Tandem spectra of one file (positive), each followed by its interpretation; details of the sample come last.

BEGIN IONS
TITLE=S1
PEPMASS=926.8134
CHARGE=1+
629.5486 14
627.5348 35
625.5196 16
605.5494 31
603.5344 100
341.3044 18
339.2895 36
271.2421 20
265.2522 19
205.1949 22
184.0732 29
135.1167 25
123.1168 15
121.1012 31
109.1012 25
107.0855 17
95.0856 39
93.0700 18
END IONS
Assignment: [M+NH4]+ of TG 56:5, C59H104O6 (rule-based lipid annotation). It comes off at 4289 s.
Peak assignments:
- m/z 93.0700 C7H9+
- m/z 95.0856 C7H11+
- m/z 107.0855 C8H11+
- m/z 109.1012 C8H13+
- m/z 121.1012 C9H13+
- m/z 123.1168 C9H15+
- m/z 135.1167 C10H15+
- m/z 205.1949 C15H25+
- m/z 265.2522 C18H33O+
- m/z 271.2421 C20H31+
- m/z 339.2895 C21H39O3+
- m/z 341.3044 C21H41O3+
- m/z 603.5344 C39H71O4+
- m/z 605.5494 C39H73O4+
- m/z 625.5196 C41H69O4+
- m/z 627.5348 C41H71O4+
- m/z 629.5486 C41H73O4+

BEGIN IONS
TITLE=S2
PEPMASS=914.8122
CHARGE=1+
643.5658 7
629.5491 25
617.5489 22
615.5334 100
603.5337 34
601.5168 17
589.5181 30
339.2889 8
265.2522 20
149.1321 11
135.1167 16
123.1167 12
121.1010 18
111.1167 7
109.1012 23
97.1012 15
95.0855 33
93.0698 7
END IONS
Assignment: [M+NH4]+ of TG 55:4, C58H104O6 (rule-based lipid annotation). It comes off at 4279 s.
Peak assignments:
- m/z 93.0698 C7H9+
- m/z 95.0855 C7H11+
- m/z 97.1012 C7H13+
- m/z 109.1012 C8H13+
- m/z 111.1167 C8H15+
- m/z 121.1010 C9H13+
- m/z 123.1167 C9H15+
- m/z 135.1167 C10H15+
- m/z 149.1321 C11H17+
- m/z 265.2522 C18H33O+
- m/z 339.2889 C21H39O3+
- m/z 589.5181 C38H69O4+
- m/z 601.5168 C39H69O4+
- m/z 603.5337 C39H71O4+
- m/z 615.5334 C40H71O4+
- m/z 617.5489 C40H73O4+
- m/z 629.5491 C41H73O4+
- m/z 643.5658 C42H75O4+

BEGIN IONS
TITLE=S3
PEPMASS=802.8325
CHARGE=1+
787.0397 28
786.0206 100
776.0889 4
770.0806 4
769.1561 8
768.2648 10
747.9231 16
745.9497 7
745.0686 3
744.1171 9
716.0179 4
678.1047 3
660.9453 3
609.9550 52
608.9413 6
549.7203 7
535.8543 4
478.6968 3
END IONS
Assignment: Unassigned. It comes off at 4274 s.

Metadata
Organism or sample type: Homo sapiens
Instrument: LTQ Orbitrap Velos
Material: primary human airway epithelial cells
Treatment: icMERS-CoV infection
Time: 24 h
Method: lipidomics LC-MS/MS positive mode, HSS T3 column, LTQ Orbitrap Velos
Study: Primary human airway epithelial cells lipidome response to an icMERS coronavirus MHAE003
